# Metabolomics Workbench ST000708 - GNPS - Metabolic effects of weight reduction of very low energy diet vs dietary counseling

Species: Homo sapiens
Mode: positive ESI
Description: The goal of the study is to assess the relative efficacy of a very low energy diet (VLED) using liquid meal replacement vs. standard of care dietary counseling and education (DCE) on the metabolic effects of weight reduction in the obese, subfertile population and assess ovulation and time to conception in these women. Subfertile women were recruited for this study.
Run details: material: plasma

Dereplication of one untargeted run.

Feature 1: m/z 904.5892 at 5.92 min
(341.3047 79) "C21H41O3+"; (625.5341 12); (627.5328 999) "C41H71O4+"; (887.5625 176) "C47H84O13P+ (NH3 lost)"; (904.5894 138) "C47H87NO13P+ precursor"
Interpretation: C47H87NO13P+; most likely C47H83O13P as [M+NH4]+. No structure assigned. Likely class: Glycerophospholipids. Estimated probability 0.99.

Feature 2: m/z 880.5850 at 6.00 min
(341.3041 11); (490.4034 12); (603.5324 999) "C39H71O4+"; (863.5579 142); (880.5753 221)
Interpretation: C45H87NO13P+; most likely C45H83O13P as [M+NH4]+. No structure assigned. Likely class: Glycerophospholipids. Estimated probability 1.00.

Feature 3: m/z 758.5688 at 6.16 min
(86.0970 20) "C5H12N+"; (124.9989 50) "C2H6O4P+"; (166.0616 13); (184.0715 338); (184.8571 35); (184.9645 19); (185.0630 35); (185.1665 25); (478.3263 13); (496.3373 39) "C24H51NO7P+"; (502.3264 17) "C26H49NO6P+"; (575.4984 16); (756.1505 94); (758.5625 999) "C42H81NO8P+ precursor"
Interpretation: Lipid: PC 34:2 (C42H80NO8P, [M+H]+). Only the total of carbons and double bonds is known.

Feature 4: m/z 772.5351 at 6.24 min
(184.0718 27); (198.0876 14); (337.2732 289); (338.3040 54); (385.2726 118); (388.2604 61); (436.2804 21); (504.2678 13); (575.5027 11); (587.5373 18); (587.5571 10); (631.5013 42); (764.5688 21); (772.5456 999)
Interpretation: Unassigned.

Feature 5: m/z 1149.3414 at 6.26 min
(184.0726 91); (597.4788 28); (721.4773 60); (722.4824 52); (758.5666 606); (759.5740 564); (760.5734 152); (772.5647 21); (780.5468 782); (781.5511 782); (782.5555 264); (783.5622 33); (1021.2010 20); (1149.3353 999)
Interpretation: Unassigned.

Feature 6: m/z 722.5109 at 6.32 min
(131.0860 8); (201.1637 7); (266.2845 17) "C18H36N+"; (279.2661 13); (359.2584 368) "C23H35O3+"; (361.2720 17) "C23H37O3+"; (362.2470 11); (364.2613 209); (438.3004 8); (482.2640 32) "C25H41NO6P+"; (581.4916 105) "C39H65O3+ (C2H8NO4P lost)"; (704.5043 23) "C41H71NO6P+ (H2O lost)"; (720.2037 6); (722.5111 999) "C41H73NO7P+ precursor"
Interpretation: C41H73NO7P+; most likely C41H72NO7P as [M+H]+. No structure assigned. Likely class: Glycerophospholipids. Estimated probability 0.99.

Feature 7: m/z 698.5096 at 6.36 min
(147.1192 8); (266.2842 20) "C18H36N+"; (279.2705 19); (304.2588 9); (313.2673 10); (335.2579 371) "C21H35O3+"; (337.2733 59) "C21H37O3+"; (362.2434 51) "C18H37NO4P+"; (364.2615 195); (458.2694 22); (557.4899 179) "C37H65O3+ (C2H8NO4P lost)"; (696.2730 19); (696.3260 10); (698.5131 999) "C39H73NO7P+ precursor"
Interpretation: C39H73NO7P+; most likely C39H72NO7P as [M+H]+. No structure assigned. Likely class: Glycerophospholipids. Estimated probability 0.99.

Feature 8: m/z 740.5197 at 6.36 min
(313.2749 103) "C19H37O3+"; (599.5036 999) "C39H67O4+ (C2H8NO4P lost)"; (740.5228 682) "C41H75NO8P+ precursor"
Interpretation: Composition C41H75NO8P+; not identified further. Likely class: Glycerophospholipids. Estimated probability 1.00.

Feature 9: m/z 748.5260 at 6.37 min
(184.0723 42) "C5H15NO4P+"; (185.0780 12); (292.3001 10) "C20H38N+"; (359.2570 213) "C23H35O3+"; (361.2729 78) "C23H37O3+"; (388.2595 65) "C20H39NO4P+"; (390.2747 148) "C20H41NO4P+"; (482.2674 14) "C25H41NO6P+"; (484.2838 9) "C25H43NO6P+"; (579.5311 20) "C37H71O4+ (C6H4NO3P lost)"; (607.5088 127) "C41H67O3+ (C2H8NO4P lost)"; (730.5131 15) "C43H73NO6P+ (H2O lost)"; (746.1394 8); (748.5299 999) "C43H75NO7P+ precursor"
Interpretation: Composition C43H75NO7P+; not identified further. Likely class: Glycerophospholipids. Estimated probability 1.00.

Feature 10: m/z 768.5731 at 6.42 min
(184.0728 60); (185.0761 16); (327.2891 17); (579.5330 999) "C37H71O4+ (C3H12NO6P lost)"; (625.5174 10); (626.5205 15); (627.5242 114); (751.5469 83) "C40H80O10P+ (NH3 lost)"; (768.5742 491) "C40H83NO10P+ precursor"
Interpretation: Lipid: PG 34:0 (C40H79O10P, [M+NH4]+). Sum composition; the individual chains are not resolved.

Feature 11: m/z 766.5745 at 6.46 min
(86.0976 7); (124.9995 19) "C2H6O4P+"; (184.0726 294) "C5H15NO4P+"; (339.2886 35) "C21H39O3+"; (480.3430 18) "C24H51NO6P+"; (526.3268 39) "C28H49NO6P+"; (625.5164 330); (764.1263 35); (766.5689 999) "C44H81NO7P+ precursor"
Interpretation: Level 3: PC O-36:5 | C44H80NO7P | [M+H]+.

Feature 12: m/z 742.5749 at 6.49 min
(86.0976 18); (124.9996 47) "C2H6O4P+"; (166.0624 12); (184.0726 379) "C5H15NO4P+"; (184.8574 26); (184.9626 23); (185.0653 18); (185.1679 24); (443.2546 14); (480.3436 49) "C24H51NO6P+"; (502.3279 95) "C26H49NO6P+"; (601.5169 317) "C39H69O4+ (C3H12NO3P lost)"; (740.2086 68); (742.5708 999) "C42H81NO7P+ precursor"
Interpretation: Level 3: PC O-34:3 | C42H80NO7P | [M+H]+. Sum composition; the individual chains are not resolved.

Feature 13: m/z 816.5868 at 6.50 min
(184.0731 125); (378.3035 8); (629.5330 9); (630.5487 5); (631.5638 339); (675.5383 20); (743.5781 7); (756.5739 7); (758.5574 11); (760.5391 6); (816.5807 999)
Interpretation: Unassigned.

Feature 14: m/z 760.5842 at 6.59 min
(86.0978 12); (124.9998 31) "C2H6O4P+"; (166.0625 7); (184.0729 274) "C5H15NO4P+"; (184.8572 16); (184.9625 17); (185.0661 10); (185.1682 15); (478.3291 6); (496.3384 19) "C24H51NO7P+"; (504.3432 9); (577.5167 9); (758.1621 51); (760.5817 999) "C42H83NO8P+ precursor"
Interpretation: Level 3: PC 34:1 | C42H82NO8P | [M+H]+. Sum composition; the individual chains are not resolved.

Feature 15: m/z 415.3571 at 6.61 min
(123.0789 21); (135.0802 22); (151.0754 570) "C9H11O2+"; (165.0934 20); (177.0906 187) "C11H13O2+"; (179.1077 17); (187.1143 17); (191.1062 204) "C12H15O2+"; (205.1204 177); (219.1374 29) "C14H19O2+ (C14H28 lost)"; (355.1152 22); (387.3251 31) "C26H43O2+ (C2H4 lost)"; (397.3423 32); (415.3576 999) "C28H47O2+ precursor"
Interpretation: Composition C28H47O2+; not identified further. Estimated probability 0.99.
Possible structures for C28H46O2 [M+H]+ (probability): CC(C)=CCCC(C)CCCC(C)CCCC1(C)CCc2cc(O)c(C)c(C)c2O1, p=10%; CC(C)=CCCC(C)CCCC(C)CCCC1(C)CCc2c(C)c(O)cc(C)c2O1, p=7%; not listed, p=83%

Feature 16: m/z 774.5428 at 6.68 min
(184.0724 9); (292.3002 8); (305.2826 7); (385.2718 337); (390.2740 169) "C20H41NO4P+"; (464.3115 7); (508.2817 17) "C27H43NO6P+"; (633.5213 96); (756.5327 13); (774.5407 999) "C45H77NO7P+ precursor"
Interpretation: C45H77NO7P+; most likely C45H76NO7P as [M+H]+. No structure assigned. Likely class: Glycerophospholipids. Estimated probability 1.00.

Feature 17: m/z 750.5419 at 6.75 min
(203.1796 51) "C15H23+"; (269.2270 44) "C20H29+"; (292.3004 54) "C20H38N+"; (305.2846 26); (361.2741 844) "C23H37O3+"; (364.2617 101); (387.2904 251) "C25H39O3+"; (390.2772 710); (464.3141 36) "C23H47NO6P+"; (484.2830 108) "C25H43NO6P+"; (609.5239 476) "C41H69O3+ (C2H8NO4P lost)"; (732.5336 75) "C43H75NO6P+ (H2O lost)"; (748.1431 36); (750.5421 999) "C43H77NO7P+ precursor"
Interpretation: C43H77NO7P+; most likely C43H76NO7P as [M+H]+. No structure assigned. Likely class: Glycerophospholipids. Estimated probability 0.99.

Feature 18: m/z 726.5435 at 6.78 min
(263.2356 28); (292.2994 59) "C20H38N+"; (305.2836 38); (306.2785 22); (336.2052 15); (337.2730 999) "C21H37O3+"; (390.2760 829) "C20H41NO4P+"; (460.2807 115) "C23H43NO6P+"; (464.3126 36); (567.5095 24); (585.5222 510) "C39H69O3+ (C2H8NO4P lost)"; (708.5299 72) "C41H75NO6P+ (H2O lost)"; (724.2253 31); (726.5400 876) "C41H77NO7P+ precursor"
Interpretation: Lipid PE O-36:4 (C41H76NO7P, [M+H]+); chains and positions are not fixed. Estimated probability 0.99.

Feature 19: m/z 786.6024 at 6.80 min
(86.0977 12); (124.9997 30) "C2H6O4P+"; (166.0621 7); (184.0726 247) "C5H15NO4P+"; (184.8574 18); (184.9629 15); (185.0652 12); (185.1683 16); (502.3250 9); (506.3564 7); (524.3683 21) "C26H55NO7P+"; (603.5312 8); (784.0913 58); (786.5950 999) "C44H85NO8P+ precursor"
Interpretation: Level 3: PC 36:2 | C44H84NO8P | [M+H]+. Sum composition; the individual chains are not resolved.

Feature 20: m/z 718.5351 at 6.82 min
(124.9997 15); (184.0730 695) "C5H15NO4P+"; (478.3289 22); (480.3437 15); (577.5192 999) "C37H69O4+ (C2H8NO4P lost)"; (603.5358 26); (716.2828 24)
Interpretation: Composition C39H77NO8P+; not identified further. Likely class: Glycerophospholipids. Estimated probability 0.99.
